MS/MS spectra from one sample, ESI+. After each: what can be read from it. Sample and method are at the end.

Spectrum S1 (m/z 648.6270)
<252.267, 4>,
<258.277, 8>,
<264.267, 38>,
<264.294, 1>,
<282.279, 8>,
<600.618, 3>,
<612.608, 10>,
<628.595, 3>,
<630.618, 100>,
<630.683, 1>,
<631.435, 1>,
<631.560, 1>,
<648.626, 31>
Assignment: [M+H]+ of Cer 18:1;O2/24:1, C42H81NO3 (rule-based lipid annotation). Double-bond positions are not determined. Retention 511 s.
Annotated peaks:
  648.626: precursor
  630.618: C42H80NO2+ loss of H2O
  612.608: C42H78NO+ loss of 2 H2O
  282.279: C18H36NO+
  264.267: C18H34N+
  258.277: C16H36NO+

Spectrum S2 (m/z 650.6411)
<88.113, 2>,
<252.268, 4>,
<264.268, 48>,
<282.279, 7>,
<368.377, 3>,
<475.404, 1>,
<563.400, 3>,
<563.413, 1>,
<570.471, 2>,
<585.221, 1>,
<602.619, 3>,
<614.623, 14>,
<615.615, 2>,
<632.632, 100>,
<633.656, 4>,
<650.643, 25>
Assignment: Lipid: Cer 18:1;O2/24:0 (C42H83NO3, [M+H]+). Retention 538 s.
Annotated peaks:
  650.643: precursor
  632.632: C42H82NO2+ loss of H2O
  614.623: C42H80NO+ loss of 2 H2O
  282.279: C18H36NO+
  264.268: C18H34N+

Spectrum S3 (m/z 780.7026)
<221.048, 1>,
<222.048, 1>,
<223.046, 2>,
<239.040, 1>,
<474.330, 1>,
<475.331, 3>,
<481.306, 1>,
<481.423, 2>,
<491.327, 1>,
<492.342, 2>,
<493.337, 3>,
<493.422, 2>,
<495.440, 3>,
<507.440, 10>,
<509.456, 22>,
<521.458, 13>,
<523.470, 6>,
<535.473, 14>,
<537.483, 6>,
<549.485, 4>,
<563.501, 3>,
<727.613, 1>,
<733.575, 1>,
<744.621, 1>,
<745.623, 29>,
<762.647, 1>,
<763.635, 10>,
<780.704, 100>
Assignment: [M+NH4]+ of TG 45:1, C48H90O6 (rule-based lipid annotation). Retention 600 s.
Annotated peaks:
  780.704: precursor
  563.501: C36H67O4+
  549.485: C35H65O4+
  537.483: C34H65O4+
  535.473: C34H63O4+
  523.470: C33H63O4+
  521.458: C33H61O4+
  509.456: C32H61O4+
  507.440: C32H59O4+
  495.440: C31H59O4+
  493.422: C31H57O4+
  481.423: C30H57O4+

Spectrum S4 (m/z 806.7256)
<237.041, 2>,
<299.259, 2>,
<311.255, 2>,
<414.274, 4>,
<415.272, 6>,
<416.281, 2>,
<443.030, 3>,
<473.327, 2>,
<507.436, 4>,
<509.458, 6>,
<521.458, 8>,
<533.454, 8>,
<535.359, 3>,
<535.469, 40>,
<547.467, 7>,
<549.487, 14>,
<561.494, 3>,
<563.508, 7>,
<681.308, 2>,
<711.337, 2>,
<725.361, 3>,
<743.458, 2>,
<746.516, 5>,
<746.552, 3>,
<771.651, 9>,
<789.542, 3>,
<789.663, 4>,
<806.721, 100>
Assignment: [M+NH4]+ of TG 47:2, C50H92O6 (rule-based lipid annotation). Sum composition; the individual chains are not resolved. Retention 606 s.
Annotated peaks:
  806.721: precursor
  563.508: C36H67O4+
  549.487: C35H65O4+
  547.467: C35H63O4+
  535.469: C34H63O4+
  533.454: C34H61O4+
  521.458: C33H61O4+
  509.458: C32H61O4+
  299.259: C18H35O3+

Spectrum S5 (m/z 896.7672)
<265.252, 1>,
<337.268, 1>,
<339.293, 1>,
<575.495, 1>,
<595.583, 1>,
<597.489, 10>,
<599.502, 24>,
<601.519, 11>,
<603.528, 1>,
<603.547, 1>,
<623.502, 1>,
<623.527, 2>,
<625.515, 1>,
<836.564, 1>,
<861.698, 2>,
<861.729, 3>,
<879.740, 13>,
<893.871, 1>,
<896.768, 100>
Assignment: triacylglycerol; TG 54:6; C57H98O6; [M+NH4]+. Retention 608 s.
Annotated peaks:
  896.768: precursor
  879.740: C57H99O6+ loss of NH3
  861.729: C57H97O5+ loss of H2O + NH3
  625.515: C41H69O4+
  623.527: C38H71O6+
  603.547: C43H71O+
  601.519: C39H69O4+
  599.502: C39H67O4+
  597.489: C39H65O4+

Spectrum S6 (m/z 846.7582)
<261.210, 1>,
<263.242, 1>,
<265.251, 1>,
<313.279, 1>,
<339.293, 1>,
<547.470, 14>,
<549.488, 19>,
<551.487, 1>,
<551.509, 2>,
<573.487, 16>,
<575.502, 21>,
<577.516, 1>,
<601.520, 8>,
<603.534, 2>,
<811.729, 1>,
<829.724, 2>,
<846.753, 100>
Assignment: Ion C53H100NO6+, likely [M+NH4]+ of C53H96O6; structure open. Likely class: Glycerolipids. (p = 1.00). Retention 615 s.
Annotated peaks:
  846.753: precursor
  829.724: C53H97O6+ loss of NH3
  603.534: C39H71O4+
  601.520: C39H69O4+
  577.516: C37H69O4+
  575.502: C37H67O4+
  573.487: C37H65O4+
  549.488: C35H65O4+
  547.470: C35H63O4+

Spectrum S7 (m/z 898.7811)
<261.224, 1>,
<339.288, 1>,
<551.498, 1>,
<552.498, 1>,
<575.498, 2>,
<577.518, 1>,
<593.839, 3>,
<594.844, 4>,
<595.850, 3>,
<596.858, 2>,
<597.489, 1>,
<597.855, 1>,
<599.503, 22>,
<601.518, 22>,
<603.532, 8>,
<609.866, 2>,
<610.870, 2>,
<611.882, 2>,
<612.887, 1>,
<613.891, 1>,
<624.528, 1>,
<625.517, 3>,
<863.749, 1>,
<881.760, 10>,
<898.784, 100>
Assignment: triacylglycerol; TG 54:5; C57H100O6; [M+NH4]+. Only the total of carbons and double bonds is known. Retention 621 s.
Annotated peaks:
  898.784: precursor
  881.760: C57H101O6+ loss of NH3
  863.749: C57H99O5+ loss of H2O + NH3
  625.517: C41H69O4+
  603.532: C39H71O4+
  601.518: C39H69O4+
  599.503: C39H67O4+
  597.489: C39H65O4+
  577.518: C37H69O4+
  575.498: C37H67O4+

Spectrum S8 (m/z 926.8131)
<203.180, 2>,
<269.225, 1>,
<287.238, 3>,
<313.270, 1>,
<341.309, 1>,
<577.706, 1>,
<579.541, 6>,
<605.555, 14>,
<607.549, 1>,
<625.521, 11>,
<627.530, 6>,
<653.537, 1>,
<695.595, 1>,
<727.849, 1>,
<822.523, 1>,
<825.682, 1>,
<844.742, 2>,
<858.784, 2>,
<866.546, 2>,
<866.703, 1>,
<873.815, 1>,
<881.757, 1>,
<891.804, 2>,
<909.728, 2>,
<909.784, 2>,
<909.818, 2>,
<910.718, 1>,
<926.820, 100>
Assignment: Ion formula C59H108NO6+; adduct and structure open. Likely class: Glycerolipids. (p = 0.99). Retention 642 s.
Annotated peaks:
  926.820: precursor
  909.784: C59H105O6+ loss of NH3
  881.757: C57H101O6+ loss of C2H7N
  844.742: C53H98NO6+ loss of C6H10
  695.595: C46H79O4+
  627.530: C41H71O4+
  625.521: C41H69O4+
  607.549: C42H71O2+
  605.555: C39H73O4+
  287.238: C20H31O+
  269.225: C20H29+
  203.180: C15H23+

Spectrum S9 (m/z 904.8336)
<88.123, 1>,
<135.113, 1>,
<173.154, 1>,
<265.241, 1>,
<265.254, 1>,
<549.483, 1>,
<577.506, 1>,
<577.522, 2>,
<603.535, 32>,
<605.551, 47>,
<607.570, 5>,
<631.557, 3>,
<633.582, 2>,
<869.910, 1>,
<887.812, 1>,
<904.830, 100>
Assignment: Level 3: TG 54:2 | C57H106O6 | [M+NH4]+. Retention 654 s.
Annotated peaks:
  904.830: precursor
  633.582: C41H77O4+
  607.570: C39H75O4+
  605.551: C39H73O4+
  603.535: C39H71O4+

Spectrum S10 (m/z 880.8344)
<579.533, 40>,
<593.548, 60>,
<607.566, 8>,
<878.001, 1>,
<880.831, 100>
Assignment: Ion C55H110NO6+, likely [M+NH4]+ of C55H106O6; structure open. Likely class: Glycerolipids. (p = 1.00). Retention 663 s.
Annotated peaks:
  880.831: precursor
  607.566: C39H75O4+
  593.548: C38H73O4+
  579.533: C37H71O4+

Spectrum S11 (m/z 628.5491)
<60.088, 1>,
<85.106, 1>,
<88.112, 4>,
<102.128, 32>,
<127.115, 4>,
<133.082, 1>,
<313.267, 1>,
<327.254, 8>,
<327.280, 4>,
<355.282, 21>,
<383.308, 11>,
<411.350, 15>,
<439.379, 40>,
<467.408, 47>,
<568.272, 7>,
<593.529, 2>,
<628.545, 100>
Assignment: Ion formula C37H74NO6+; adduct and structure open. Likely class: Glycerolipids. (p = 1.00). Retention 674 s.
Annotated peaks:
  628.545: precursor
  467.408: C29H55O4+ loss of C8H19NO2
  439.379: C27H51O4+ loss of C10H23NO2
  411.350: C25H47O4+
  355.282: C21H39O4+
  327.254: C19H35O4+

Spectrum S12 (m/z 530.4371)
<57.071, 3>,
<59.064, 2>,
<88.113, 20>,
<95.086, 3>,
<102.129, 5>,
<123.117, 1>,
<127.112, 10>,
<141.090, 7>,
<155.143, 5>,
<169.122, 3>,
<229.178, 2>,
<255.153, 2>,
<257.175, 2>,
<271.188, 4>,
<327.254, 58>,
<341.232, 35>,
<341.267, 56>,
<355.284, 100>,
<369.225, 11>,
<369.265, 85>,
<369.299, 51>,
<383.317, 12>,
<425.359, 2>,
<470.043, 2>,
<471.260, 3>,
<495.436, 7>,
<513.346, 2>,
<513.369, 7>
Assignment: Ion formula C30H60NO6+; adduct and structure open. Likely class: Glycerolipids. (p = 0.94). Retention 712 s.
Annotated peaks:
  383.317: C23H43O4+ loss of C7H17NO2
  369.299: C22H41O4+ loss of C8H19NO2
  355.284: C21H39O4+ loss of C9H21NO2
  341.267: C20H37O4+ loss of C10H23NO2
  327.254: C19H35O4+
  271.188: C15H27O4+
  155.143: C10H19O+
  141.090: C8H13O2+
  127.112: C8H15O+

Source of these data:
Organism: Homo sapiens
Study design: Human vitreous was collected during surgery from patients with different eye diseases and profiled for amino acids and lipids. The design compares diagnosis groups: epiretinal membrane, proliferative diabetic retinopathy and retinal detachment. No treatments were applied.
Material: vitreous body
Clinical group: retinal detachment
Method: positive mode
Data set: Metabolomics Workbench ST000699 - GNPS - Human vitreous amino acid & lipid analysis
